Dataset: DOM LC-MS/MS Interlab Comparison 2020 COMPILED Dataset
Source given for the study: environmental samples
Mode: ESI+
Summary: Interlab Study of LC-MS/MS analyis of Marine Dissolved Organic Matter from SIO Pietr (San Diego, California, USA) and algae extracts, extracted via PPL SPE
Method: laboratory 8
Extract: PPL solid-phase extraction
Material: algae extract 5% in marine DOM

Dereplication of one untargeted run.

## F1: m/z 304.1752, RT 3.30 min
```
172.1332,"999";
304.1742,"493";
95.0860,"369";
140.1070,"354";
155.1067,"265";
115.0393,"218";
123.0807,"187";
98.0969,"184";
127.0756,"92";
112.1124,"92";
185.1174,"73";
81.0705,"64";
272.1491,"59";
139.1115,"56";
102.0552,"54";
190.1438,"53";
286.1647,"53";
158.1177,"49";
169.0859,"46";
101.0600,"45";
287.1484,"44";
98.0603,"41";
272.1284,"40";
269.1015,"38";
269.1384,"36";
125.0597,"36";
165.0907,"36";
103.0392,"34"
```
The ion is C14H26NO6+.
Fragment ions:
  304.1742: C14H26NO6+ precursor
  286.1647: C14H24NO5+ (loss of H2O)
  272.1491: C13H22NO5+ (loss of CH4O)
  190.1438: C9H20NO3+ (loss of C5H6O3)
  185.1174: C10H17O3+ (loss of C4H9NO3)
  172.1332: C9H18NO2+ (loss of C5H8O4)
  169.0859: C9H13O3+ (loss of C5H13NO3)
  158.1177: C8H16NO2+ (loss of C6H10O4)
  155.1067: C9H15O2+ (loss of C5H11NO4)
  140.1070: C8H14NO+ (loss of C6H12O5)
  139.1115: C9H15O+ (loss of C5H11NO5)
  127.0756: C7H11O2+ (loss of C7H15NO4)
  123.0807: C8H11O+ (loss of C6H15NO5)
  115.0393: C5H7O3+ (loss of C9H19NO3)
  112.1124: C7H14N+ (loss of C7H12O6)
  102.0552: C4H8NO2+
  101.0600: C5H9O2+
  98.0969: C6H12N+
  98.0603: C5H8NO+
  95.0860: C7H11+
  81.0705: C6H9+

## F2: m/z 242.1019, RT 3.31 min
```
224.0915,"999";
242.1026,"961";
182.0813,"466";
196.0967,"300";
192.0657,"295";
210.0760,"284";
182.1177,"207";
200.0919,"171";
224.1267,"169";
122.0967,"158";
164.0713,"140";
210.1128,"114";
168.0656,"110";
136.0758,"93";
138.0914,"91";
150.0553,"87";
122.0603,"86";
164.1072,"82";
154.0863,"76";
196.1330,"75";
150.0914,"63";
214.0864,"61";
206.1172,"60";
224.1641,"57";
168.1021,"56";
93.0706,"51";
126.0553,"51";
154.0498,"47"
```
Ion C11H16NO5+, likely [M+H]+ of C11H15NO5; structure open.
Fragment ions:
  242.1026: C11H16NO5+ precursor
  224.0915: C11H14NO4+ (loss of H2O)
  210.0760: C10H12NO4+ (loss of CH4O)
  200.0919: C9H14NO4+ (loss of C2H2O)
  196.0967: C10H14NO3+ (loss of CH2O2)
  192.0657: C10H10NO3+ (loss of CH6O2)
  182.0813: C9H12NO3+ (loss of C2H4O2)
  168.1021: C9H14NO2+ (loss of C2H2O3)
  168.0656: C8H10NO3+ (loss of C3H6O2)
  164.1072: C10H14NO+ (loss of CH2O4)
  164.0713: C9H10NO2+ (loss of C2H6O3)
  154.0863: C8H12NO2+ (loss of C3H4O3)
  154.0498: C7H8NO3+ (loss of C4H8O2)
  150.0914: C9H12NO+ (loss of C2H4O4)
  150.0553: C8H8NO2+ (loss of C3H8O3)
  138.0914: C8H12NO+ (loss of C3H4O4)
  136.0758: C8H10NO+ (loss of C3H6O4)
  126.0553: C6H8NO2+ (loss of C5H8O3)
  122.0967: C8H12N+ (loss of C3H4O5)
  122.0603: C7H8NO+ (loss of C4H8O4)
  93.0706: C7H9+ (loss of C4H7NO5)

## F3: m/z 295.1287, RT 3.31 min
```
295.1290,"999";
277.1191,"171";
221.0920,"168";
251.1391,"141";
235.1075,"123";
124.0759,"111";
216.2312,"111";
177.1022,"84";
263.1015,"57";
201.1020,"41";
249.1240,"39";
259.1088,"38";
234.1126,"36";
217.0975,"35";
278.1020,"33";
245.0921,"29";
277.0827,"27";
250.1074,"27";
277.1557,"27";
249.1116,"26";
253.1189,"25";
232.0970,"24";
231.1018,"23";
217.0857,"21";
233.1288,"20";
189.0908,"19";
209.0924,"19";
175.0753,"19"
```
Ion C14H19N2O5+, likely [M+H]+ of C14H18N2O5; structure open.
Fragment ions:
  295.1290: C14H19N2O5+ precursor
  278.1020: C14H16NO5+ (loss of NH3)
  277.1191: C14H17N2O4+ (loss of H2O)
  259.1088: C14H15N2O3+ (loss of 2 H2O)
  253.1189: C12H17N2O4+ (loss of C2H2O)
  251.1391: C13H19N2O3+ (loss of CO2)
  250.1074: C13H16NO4+ (loss of CH3NO)
  249.1240: C13H17N2O3+ (loss of CH2O2)
  245.0921: C13H13N2O3+ (loss of CH6O2)
  235.1075: C12H15N2O3+ (loss of C2H4O2)
  234.1126: C13H16NO3+ (loss of CH3NO2)
  233.1288: C13H17N2O2+ (loss of CH2O3)
  232.0970: C13H14NO3+ (loss of CH5NO2)
  221.0920: C11H13N2O3+ (loss of C3H6O2)
  217.0975: C12H13N2O2+ (loss of C2H6O3)
  217.0857: C13H13O3+ (loss of CH6N2O2)
  209.0924: C10H13N2O3+ (loss of C4H6O2)
  201.1020: C12H13N2O+ (loss of C2H6O4)
  189.0908: C12H13O2+ (loss of C2H6N2O3)
  177.1022: C10H13N2O+ (loss of C4H6O4)
  175.0753: C11H11O2+ (loss of C3H8N2O3)
  124.0759: C7H10NO+ (loss of C7H9NO4)

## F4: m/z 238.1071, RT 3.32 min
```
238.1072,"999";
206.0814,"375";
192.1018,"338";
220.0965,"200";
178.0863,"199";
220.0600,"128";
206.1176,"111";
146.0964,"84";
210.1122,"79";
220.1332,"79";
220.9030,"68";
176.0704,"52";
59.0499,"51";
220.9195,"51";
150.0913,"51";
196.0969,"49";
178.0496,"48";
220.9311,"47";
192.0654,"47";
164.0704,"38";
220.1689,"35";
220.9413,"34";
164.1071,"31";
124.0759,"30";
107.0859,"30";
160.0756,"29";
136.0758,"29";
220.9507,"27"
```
The ion is C12H16NO4+.
Fragment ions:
  238.1072: C12H16NO4+ precursor
  220.0965: C12H14NO3+ (loss of H2O)
  210.1122: C11H16NO3+ (loss of CO)
  206.0814: C11H12NO3+ (loss of CH4O)
  196.0969: C10H14NO3+ (loss of C2H2O)
  192.1018: C11H14NO2+ (loss of CH2O2)
  192.0654: C10H10NO3+ (loss of C2H6O)
  178.0863: C10H12NO2+ (loss of C2H4O2)
  178.0496: C9H8NO3+ (loss of C3H8O)
  176.0704: C10H10NO2+ (loss of C2H6O2)
  164.1071: C10H14NO+ (loss of C2H2O3)
  164.0704: C9H10NO2+ (loss of C3H6O2)
  160.0756: C10H10NO+ (loss of C2H6O3)
  150.0913: C9H12NO+ (loss of C3H4O3)
  146.0964: C10H12N+ (loss of C2H4O4)
  136.0758: C8H10NO+ (loss of C4H6O3)
  124.0759: C7H10NO+ (loss of C5H6O3)
  107.0859: C8H11+ (loss of C4H5NO4)
  59.0499: C3H7O+ (loss of C9H9NO3)

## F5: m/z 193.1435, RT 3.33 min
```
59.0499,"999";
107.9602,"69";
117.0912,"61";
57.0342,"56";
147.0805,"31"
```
Ion C9H21O4+, likely [M+H]+ of C9H20O4; structure open. Class: Organooxygen compounds.
Chance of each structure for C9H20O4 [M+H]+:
  2-[2-(2-hydroxypropoxy)propoxy]propan-1-ol, CC(O)COC(C)COC(C)CO (0.33)
  3-[3-(3-hydroxypropoxy)propoxy]propan-1-ol, OCCCOCCCOCCCO (0.07)
  not listed (0.60)
Fragment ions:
  117.0912: C6H13O2+ (loss of C3H8O2)
  59.0499: C3H7O+ (loss of C6H14O3)
  57.0342: C3H5O+ (loss of C6H16O3)

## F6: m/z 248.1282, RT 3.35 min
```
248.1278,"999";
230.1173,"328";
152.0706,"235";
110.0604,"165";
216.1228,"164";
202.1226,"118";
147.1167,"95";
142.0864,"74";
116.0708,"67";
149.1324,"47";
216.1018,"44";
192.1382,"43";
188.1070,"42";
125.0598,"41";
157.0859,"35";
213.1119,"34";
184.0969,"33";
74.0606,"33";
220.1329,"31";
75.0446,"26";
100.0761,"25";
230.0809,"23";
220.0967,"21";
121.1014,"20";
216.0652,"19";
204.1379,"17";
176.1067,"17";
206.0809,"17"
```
The ion is C14H18NO3+.
Fragment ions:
  248.1278: C14H18NO3+ precursor
  230.1173: C14H16NO2+ (loss of H2O)
  220.1329: C13H18NO2+ (loss of CO)
  220.0967: C12H14NO3+ (loss of C2H4)
  216.1018: C13H14NO2+ (loss of CH4O)
  206.0809: C11H12NO3+ (loss of C3H6)
  204.1379: C13H18NO+ (loss of CO2)
  202.1226: C13H16NO+ (loss of CH2O2)
  192.1382: C12H18NO+ (loss of C2O2)
  188.1070: C12H14NO+ (loss of C2H4O2)
  184.0969: C9H14NO3+ (loss of C5H4)
  176.1067: C11H14NO+ (loss of C3H4O2)
  157.0859: C8H13O3+ (loss of C6H5N)
  152.0706: C8H10NO2+ (loss of C6H8O)
  149.1324: C11H17+ (loss of C3HNO3)
  147.1167: C11H15+ (loss of C3H3NO3)
  142.0864: C7H12NO2+ (loss of C7H6O)
  125.0598: C7H9O2+ (loss of C7H9NO)
  121.1014: C9H13+ (loss of C5H5NO3)
  116.0708: C5H10NO2+ (loss of C9H8O)
  110.0604: C6H8NO+ (loss of C8H10O2)
  100.0761: C5H10NO+ (loss of C9H8O2)
  75.0446: C3H7O2+ (loss of C11H11NO)
  74.0606: C3H8NO+ (loss of C11H10O2)

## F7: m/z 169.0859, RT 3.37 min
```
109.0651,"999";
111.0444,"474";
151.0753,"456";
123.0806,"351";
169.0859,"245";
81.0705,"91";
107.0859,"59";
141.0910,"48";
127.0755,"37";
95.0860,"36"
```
Level 3: related to the [M+H-H2O]+ ion of 3-hydroxy-4,6-nonadienoic acid, CCC=CC=CC(O)CC(=O)O, with +O (+15.9949 Da). That gives C9H13O3+. The scaffold is a hypothesis.
Fragment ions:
  169.0859: C9H13O3+ precursor
  151.0753: C9H11O2+ (loss of H2O)
  127.0755: C7H11O2+ (loss of C2H2O)
  123.0806: C8H11O+ (loss of CH2O2)
  111.0444: C6H7O2+ (loss of C3H6O)
  109.0651: C7H9O+ (loss of C2H4O2)
  107.0859: C8H11+ (loss of CH2O3)
  81.0705: C6H9+ (loss of C3H4O3)

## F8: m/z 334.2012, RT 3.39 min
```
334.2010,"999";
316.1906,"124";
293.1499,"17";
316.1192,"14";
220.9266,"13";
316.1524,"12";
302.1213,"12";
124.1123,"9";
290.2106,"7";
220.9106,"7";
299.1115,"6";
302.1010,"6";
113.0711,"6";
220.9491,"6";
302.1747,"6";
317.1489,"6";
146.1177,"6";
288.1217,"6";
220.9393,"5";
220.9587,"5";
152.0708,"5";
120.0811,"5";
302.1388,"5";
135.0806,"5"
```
Ion C19H28NO4+, likely [M+H]+ of C19H27NO4; structure open.
Chance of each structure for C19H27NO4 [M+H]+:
  Drotebanol, COc1ccc2c(c1OC)C13CCN(C)C(C2)C1(O)CCC(O)C3 (0.47)
  CC1CN2C(=O)C3CCCC4(O)C(O)CCC45C(=O)C1CC2C35C (0.04)
  O=C1CC2C3CCC4CCN5CCC4(C3CCC2(C(=O)O)C1)C5O (in silico) (0.03)
  not listed (0.46)
Fragment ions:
  334.2010: C19H28NO4+ precursor
  316.1906: C19H26NO3+ (loss of H2O)
  302.1747: C18H24NO3+ (loss of CH4O)
  152.0708: C8H10NO2+ (loss of C11H18O2)
  146.1177: C7H16NO2+ (loss of C12H12O2)
  135.0806: C9H11O+ (loss of C10H17NO3)
  124.1123: C8H14N+
  120.0811: C8H10N+

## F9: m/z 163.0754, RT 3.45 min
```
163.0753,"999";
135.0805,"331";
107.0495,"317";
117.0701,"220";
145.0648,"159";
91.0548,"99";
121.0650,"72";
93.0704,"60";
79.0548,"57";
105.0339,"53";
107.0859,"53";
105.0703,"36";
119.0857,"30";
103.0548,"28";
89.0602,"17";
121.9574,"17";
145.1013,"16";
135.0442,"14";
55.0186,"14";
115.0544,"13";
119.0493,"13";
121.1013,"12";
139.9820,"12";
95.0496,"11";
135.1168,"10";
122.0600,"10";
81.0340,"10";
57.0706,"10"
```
The ion is C10H11O2+.
Fragment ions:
  163.0753: C10H11O2+ precursor
  145.0648: C10H9O+ (loss of H2O)
  135.0805: C9H11O+ (loss of CO)
  135.0442: C8H7O2+ (loss of C2H4)
  121.0650: C8H9O+ (loss of C2H2O)
  119.0857: C9H11+ (loss of CO2)
  117.0701: C9H9+ (loss of CH2O2)
  107.0859: C8H11+ (loss of C2O2)
  107.0495: C7H7O+ (loss of C3H4O)
  105.0703: C8H9+ (loss of C2H2O2)
  105.0339: C7H5O+ (loss of C3H6O)
  103.0548: C8H7+ (loss of C2H4O2)
  93.0704: C7H9+ (loss of C3H2O2)
  91.0548: C7H7+ (loss of C3H4O2)
  79.0548: C6H7+ (loss of C4H4O2)
  55.0186: C3H3O+ (loss of C7H8O)

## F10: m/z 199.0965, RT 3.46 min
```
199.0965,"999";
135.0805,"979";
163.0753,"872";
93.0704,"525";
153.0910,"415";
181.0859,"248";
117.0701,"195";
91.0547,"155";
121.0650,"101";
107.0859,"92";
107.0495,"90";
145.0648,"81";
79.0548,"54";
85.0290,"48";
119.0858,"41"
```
The ion is C10H15O4+.
Fragment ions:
  199.0965: C10H15O4+ precursor
  181.0859: C10H13O3+ (loss of H2O)
  163.0753: C10H11O2+ (loss of 2 H2O)
  153.0910: C9H13O2+ (loss of CH2O2)
  145.0648: C10H9O+ (loss of 3 H2O)
  135.0805: C9H11O+ (loss of CH2O2 + H2O)
  121.0650: C8H9O+ (loss of C2H6O3)
  119.0858: C9H11+ (loss of CH4O4)
  117.0701: C9H9+ (loss of CH6O4)
  107.0859: C8H11+ (loss of C2H4O4)
  107.0495: C7H7O+ (loss of C3H8O3)
  93.0704: C7H9+ (loss of C3H6O4)
  91.0547: C7H7+ (loss of C3H8O4)
  85.0290: C4H5O2+ (loss of C6H10O2)
  79.0548: C6H7+ (loss of C4H8O4)

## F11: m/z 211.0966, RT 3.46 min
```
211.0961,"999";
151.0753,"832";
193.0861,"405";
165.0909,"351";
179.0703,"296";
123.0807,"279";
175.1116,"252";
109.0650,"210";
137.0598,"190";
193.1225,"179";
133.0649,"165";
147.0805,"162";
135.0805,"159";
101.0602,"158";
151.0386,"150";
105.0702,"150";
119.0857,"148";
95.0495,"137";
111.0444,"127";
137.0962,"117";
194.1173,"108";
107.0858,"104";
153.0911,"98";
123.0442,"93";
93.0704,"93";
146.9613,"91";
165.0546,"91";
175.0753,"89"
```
The ion is C11H15O4+.
Fragment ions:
  211.0961: C11H15O4+ precursor
  193.0861: C11H13O3+ (loss of H2O)
  179.0703: C10H11O3+ (loss of CH4O)
  175.0753: C11H11O2+ (loss of 2 H2O)
  165.0909: C10H13O2+ (loss of CH2O2)
  165.0546: C9H9O3+ (loss of C2H6O)
  153.0911: C9H13O2+ (loss of C2H2O2)
  151.0753: C9H11O2+ (loss of C2H4O2)
  151.0386: C8H7O3+ (loss of C3H8O)
  147.0805: C10H11O+ (loss of CH2O2 + H2O)
  137.0962: C9H13O+ (loss of C2H2O3)
  137.0598: C8H9O2+ (loss of C3H6O2)
  135.0805: C9H11O+ (loss of C2H4O3)
  133.0649: C9H9O+ (loss of C2H6O3)
  123.0807: C8H11O+ (loss of C3H4O3)
  123.0442: C7H7O2+ (loss of C4H8O2)
  119.0857: C9H11+ (loss of C2H4O4)
  111.0444: C6H7O2+ (loss of C5H8O2)
  109.0650: C7H9O+ (loss of C4H6O3)
  107.0858: C8H11+ (loss of C3H4O4)
  105.0702: C8H9+ (loss of C3H6O4)
  101.0602: C5H9O2+ (loss of C6H6O2)
  95.0495: C6H7O+ (loss of C5H8O3)
  93.0704: C7H9+ (loss of C4H6O4)

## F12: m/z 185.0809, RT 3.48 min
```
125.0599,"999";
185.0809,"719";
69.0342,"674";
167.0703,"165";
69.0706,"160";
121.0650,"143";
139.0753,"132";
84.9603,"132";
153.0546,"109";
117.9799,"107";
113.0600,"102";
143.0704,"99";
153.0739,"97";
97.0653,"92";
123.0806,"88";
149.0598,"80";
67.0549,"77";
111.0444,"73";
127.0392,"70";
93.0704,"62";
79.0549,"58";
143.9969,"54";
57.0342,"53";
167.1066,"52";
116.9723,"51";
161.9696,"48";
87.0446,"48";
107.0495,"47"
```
Ion C9H13O4+, likely [M+H]+ of C9H12O4; structure open.
Fragment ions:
  185.0809: C9H13O4+ precursor
  167.0703: C9H11O3+ (loss of H2O)
  153.0546: C8H9O3+ (loss of CH4O)
  149.0598: C9H9O2+ (loss of 2 H2O)
  143.0704: C7H11O3+ (loss of C2H2O)
  139.0753: C8H11O2+ (loss of CH2O2)
  127.0392: C6H7O3+ (loss of C3H6O)
  125.0599: C7H9O2+ (loss of C2H4O2)
  123.0806: C8H11O+ (loss of CH2O3)
  121.0650: C8H9O+ (loss of CH2O2 + H2O)
  113.0600: C6H9O2+ (loss of C3H4O2)
  111.0444: C6H7O2+ (loss of C3H6O2)
  107.0495: C7H7O+ (loss of C2H6O3)
  97.0653: C6H9O+ (loss of C3H4O3)
  93.0704: C7H9+ (loss of C2H4O4)
  87.0446: C4H7O2+ (loss of C5H6O2)
  79.0549: C6H7+ (loss of C3H6O4)
  69.0706: C5H9+ (loss of C4H4O4)
  69.0342: C4H5O+ (loss of C5H8O3)
  67.0549: C5H7+ (loss of C4H6O4)
  57.0342: C3H5O+ (loss of C6H8O3)

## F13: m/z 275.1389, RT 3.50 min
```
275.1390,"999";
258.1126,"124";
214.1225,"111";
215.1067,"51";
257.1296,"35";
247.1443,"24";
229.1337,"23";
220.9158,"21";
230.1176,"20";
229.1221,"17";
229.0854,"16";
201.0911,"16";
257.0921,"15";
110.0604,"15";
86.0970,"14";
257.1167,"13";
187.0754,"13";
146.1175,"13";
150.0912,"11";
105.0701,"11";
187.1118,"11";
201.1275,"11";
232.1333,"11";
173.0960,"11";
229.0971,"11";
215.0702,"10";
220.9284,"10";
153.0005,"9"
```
The ion is C15H19N2O3+.
Fragment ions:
  275.1390: C15H19N2O3+ precursor
  258.1126: C15H16NO3+ (loss of NH3)
  257.1296: C15H17N2O2+ (loss of H2O)
  247.1443: C14H19N2O2+ (loss of CO)
  232.1333: C14H18NO2+ (loss of HNCO)
  230.1176: C14H16NO2+ (loss of CH3NO)
  229.1337: C14H17N2O+ (loss of CH2O2)
  229.0971: C13H13N2O2+ (loss of C2H6O)
  215.1067: C14H15O2+ (loss of CH4N2O)
  215.0702: C13H11O3+ (loss of C2H8N2)
  214.1225: C14H16NO+ (loss of CH3NO2)
  201.1275: C14H17O+ (loss of CH2N2O2)
  201.0911: C13H13O2+ (loss of C2H6N2O)
  187.1118: C13H15O+ (loss of C2H4N2O2)
  187.0754: C12H11O2+ (loss of C3H8N2O)
  173.0960: C12H13O+ (loss of C3H6N2O2)
  150.0912: C9H12NO+ (loss of C6H7NO2)
  110.0604: C6H8NO+ (loss of C9H11NO2)
  105.0701: C8H9+ (loss of C7H10N2O3)
  86.0970: C5H12N+ (loss of C10H7NO3)

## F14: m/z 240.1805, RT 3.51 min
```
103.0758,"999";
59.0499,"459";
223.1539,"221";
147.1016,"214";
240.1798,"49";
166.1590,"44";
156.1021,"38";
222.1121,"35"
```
Best structure, with high confidence: Tetraglyme, COCCOCCOCCOCCOC (C10H22O5, [M+NH4]+). Class: Organooxygen compounds.
Chance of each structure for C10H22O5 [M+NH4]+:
  Tetraglyme, COCCOCCOCCOCCOC (0.91)
  not listed (0.09)
Fragment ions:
  240.1798: C10H26NO5+ precursor
  223.1539: C10H23O5+ (loss of NH3)
  147.1016: C7H15O3+ from *CCOCCOCCOC
  103.0758: C5H11O2+ from *CCOCCOC
  59.0499: C3H7O+ (loss of C7H19NO4)

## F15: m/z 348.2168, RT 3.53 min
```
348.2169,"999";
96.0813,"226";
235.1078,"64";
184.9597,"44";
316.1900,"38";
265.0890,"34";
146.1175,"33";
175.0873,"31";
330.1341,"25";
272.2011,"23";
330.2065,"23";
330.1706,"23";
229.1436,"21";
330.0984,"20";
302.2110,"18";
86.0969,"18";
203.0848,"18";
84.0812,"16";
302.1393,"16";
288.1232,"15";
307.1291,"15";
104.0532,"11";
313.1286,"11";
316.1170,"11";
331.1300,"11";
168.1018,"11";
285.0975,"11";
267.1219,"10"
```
The ion is C20H30NO4+.
Fragment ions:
  348.2169: C20H30NO4+ precursor
  330.2065: C20H28NO3+ (loss of H2O)
  302.2110: C19H28NO2+ (loss of CH2O2)
  272.2011: C18H26NO+ (loss of C2H4O3)
  229.1436: C12H21O4+ (loss of C8H9N)
  168.1018: C9H14NO2+ (loss of C11H16O2)
  146.1175: C7H16NO2+
  96.0813: C6H10N+
  86.0969: C5H12N+
  84.0812: C5H10N+

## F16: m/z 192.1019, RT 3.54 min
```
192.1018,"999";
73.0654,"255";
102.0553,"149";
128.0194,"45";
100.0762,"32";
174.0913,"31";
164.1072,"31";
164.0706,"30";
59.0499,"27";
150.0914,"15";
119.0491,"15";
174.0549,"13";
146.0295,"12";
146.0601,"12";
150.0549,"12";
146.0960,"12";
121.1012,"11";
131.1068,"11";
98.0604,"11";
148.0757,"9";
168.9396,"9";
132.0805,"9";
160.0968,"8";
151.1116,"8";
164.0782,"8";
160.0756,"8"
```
The ion is C11H14NO2+.
Fragment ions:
  192.1018: C11H14NO2+ precursor
  174.0913: C11H12NO+ (loss of H2O)
  164.1072: C10H14NO+ (loss of CO)
  164.0706: C9H10NO2+ (loss of C2H4)
  150.0914: C9H12NO+ (loss of C2H2O)
  150.0549: C8H8NO2+ (loss of C3H6)
  146.0960: C10H12N+ (loss of CH2O2)
  146.0601: C9H8NO+ (loss of C2H6O)
  121.1012: C9H13+ (loss of C2HNO2)
  119.0491: C8H7O+ (loss of C3H7NO)
  102.0553: C4H8NO2+ (loss of C7H6)
  100.0762: C5H10NO+ (loss of C6H4O)
  98.0604: C5H8NO+ (loss of C6H6O)
  73.0654: C4H9O+ (loss of C7H5NO)
  59.0499: C3H7O+ (loss of C8H7NO)

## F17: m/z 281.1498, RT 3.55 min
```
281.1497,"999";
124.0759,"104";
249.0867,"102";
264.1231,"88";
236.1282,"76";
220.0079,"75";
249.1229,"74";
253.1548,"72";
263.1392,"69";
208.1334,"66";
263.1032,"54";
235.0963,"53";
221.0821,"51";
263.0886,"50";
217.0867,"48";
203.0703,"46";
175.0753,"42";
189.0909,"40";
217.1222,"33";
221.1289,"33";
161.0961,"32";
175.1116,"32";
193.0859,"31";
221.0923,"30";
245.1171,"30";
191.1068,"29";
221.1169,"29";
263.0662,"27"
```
The ion is C14H21N2O4+.
Fragment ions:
  281.1497: C14H21N2O4+ precursor
  264.1231: C14H18NO4+ (loss of NH3)
  263.1392: C14H19N2O3+ (loss of H2O)
  253.1548: C13H21N2O3+ (loss of CO)
  236.1282: C13H18NO3+ (loss of CH3NO)
  235.0963: C13H15O4+ (loss of CH6N2)
  221.1289: C12H17N2O2+ (loss of C2H4O2)
  221.1169: C13H17O3+ (loss of CH4N2O)
  221.0923: C11H13N2O3+ (loss of C3H8O)
  221.0821: C12H13O4+ (loss of C2H8N2)
  217.0867: C13H13O3+ (loss of CH8N2O)
  208.1334: C12H18NO2+ (loss of C2H3NO2)
  203.0703: C12H11O3+ (loss of C2H10N2O)
  193.0859: C11H13O3+ (loss of C3H8N2O)
  191.1068: C12H15O2+ (loss of C2H6N2O2)
  189.0909: C12H13O2+ (loss of C2H8N2O2)
  175.1116: C12H15O+ (loss of C2H6N2O3)
  175.0753: C11H11O2+ (loss of C3H10N2O2)
  161.0961: C11H13O+ (loss of C3H8N2O3)
  124.0759: C7H10NO+ (loss of C7H11NO3)

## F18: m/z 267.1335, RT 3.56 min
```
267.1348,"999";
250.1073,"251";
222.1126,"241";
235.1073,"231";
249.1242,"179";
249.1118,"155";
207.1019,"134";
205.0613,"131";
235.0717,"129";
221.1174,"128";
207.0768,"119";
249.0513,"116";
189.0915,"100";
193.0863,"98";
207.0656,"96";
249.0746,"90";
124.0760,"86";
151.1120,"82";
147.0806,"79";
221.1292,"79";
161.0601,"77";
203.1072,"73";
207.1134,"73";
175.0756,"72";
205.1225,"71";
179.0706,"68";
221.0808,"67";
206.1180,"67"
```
The ion is C13H19N2O4+.
Fragment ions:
  267.1348: C13H19N2O4+ precursor
  250.1073: C13H16NO4+ (loss of NH3)
  249.1242: C13H17N2O3+ (loss of H2O)
  222.1126: C12H16NO3+ (loss of CH3NO)
  221.1292: C12H17N2O2+ (loss of CH2O2)
  221.0808: C12H13O4+ (loss of CH6N2)
  207.1134: C11H15N2O2+ (loss of C2H4O2)
  207.1019: C12H15O3+ (loss of CH4N2O)
  207.0768: C10H11N2O3+ (loss of C3H8O)
  207.0656: C11H11O4+ (loss of C2H8N2)
  206.1180: C12H16NO2+ (loss of CH3NO2)
  205.0613: C10H9N2O3+ (loss of C3H10O)
  193.0863: C11H13O3+ (loss of C2H6N2O)
  189.0915: C12H13O2+ (loss of CH6N2O2)
  179.0706: C10H11O3+ (loss of C3H8N2O)
  175.0756: C11H11O2+ (loss of C2H8N2O2)
  161.0601: C10H9O2+ (loss of C3H10N2O2)
  151.1120: C10H15O+ (loss of C3H4N2O3)
  147.0806: C10H11O+ (loss of C3H8N2O3)
  124.0760: C7H10NO+ (loss of C6H9NO3)

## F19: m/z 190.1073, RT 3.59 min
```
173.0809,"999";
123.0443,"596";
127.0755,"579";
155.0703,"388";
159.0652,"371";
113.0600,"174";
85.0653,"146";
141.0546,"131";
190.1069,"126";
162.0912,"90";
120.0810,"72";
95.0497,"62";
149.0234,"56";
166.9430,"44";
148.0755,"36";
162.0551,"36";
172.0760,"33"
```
Ion C8H16NO4+, likely [M+NH4]+ of C8H12O4; structure open.
Chance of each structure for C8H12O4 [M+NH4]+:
  methyl 5,5-dimethyl-2-oxooxolane-3-carboxylate, COC(=O)C1CC(C)(C)OC1=O (0.09)
  methyl (2R,3R)-2,3-dimethyl-5-oxooxolane-2-carboxylate, COC(=O)C1(C)OC(=O)CC1C (0.03)
  not listed (0.88)
Fragment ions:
  190.1069: C8H16NO4+ precursor
  173.0809: C8H13O4+ (loss of NH3)
  159.0652: C7H11O4+ (loss of CH5N)
  155.0703: C8H11O3+ (loss of H2O + NH3)
  141.0546: C7H9O3+ (loss of CH7NO)
  127.0755: C7H11O2+ (loss of CH5NO2)
  123.0443: C7H7O2+ (loss of CH9NO2)
  113.0600: C6H9O2+ (loss of C2H7NO2)
  95.0497: C6H7O+ (loss of C2H9NO3)
  85.0653: C5H9O+ (loss of C3H7NO3)

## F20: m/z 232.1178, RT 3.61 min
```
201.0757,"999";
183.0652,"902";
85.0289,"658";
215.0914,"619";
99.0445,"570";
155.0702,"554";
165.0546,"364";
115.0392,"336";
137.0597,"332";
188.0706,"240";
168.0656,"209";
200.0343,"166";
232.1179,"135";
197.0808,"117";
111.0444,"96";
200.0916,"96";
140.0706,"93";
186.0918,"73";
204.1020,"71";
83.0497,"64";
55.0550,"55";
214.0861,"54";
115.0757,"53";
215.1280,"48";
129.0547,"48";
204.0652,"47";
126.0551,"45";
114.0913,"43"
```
The ion is C10H18NO5+.
Fragment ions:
  232.1179: C10H18NO5+ precursor
  215.0914: C10H15O5+ (loss of NH3)
  201.0757: C9H13O5+ (loss of CH5N)
  200.0916: C9H14NO4+ (loss of CH4O)
  197.0808: C10H13O4+ (loss of H2O + NH3)
  183.0652: C9H11O4+ (loss of CH7NO)
  168.0656: C8H10NO3+ (loss of C2H8O2)
  165.0546: C9H9O3+ (loss of CH9NO2)
  155.0702: C8H11O3+ (loss of C2H7NO2)
  137.0597: C8H9O2+ (loss of C2H9NO3)
  129.0547: C6H9O3+ (loss of C4H9NO2)
  115.0757: C6H11O2+ (loss of C4H7NO3)
  115.0392: C5H7O3+ (loss of C5H11NO2)
  111.0444: C6H7O2+ (loss of C4H11NO3)
  99.0445: C5H7O2+ (loss of C5H11NO3)
  85.0289: C4H5O2+ (loss of C6H13NO3)
  83.0497: C5H7O+ (loss of C5H11NO4)
  55.0550: C4H7+ (loss of C6H11NO5)
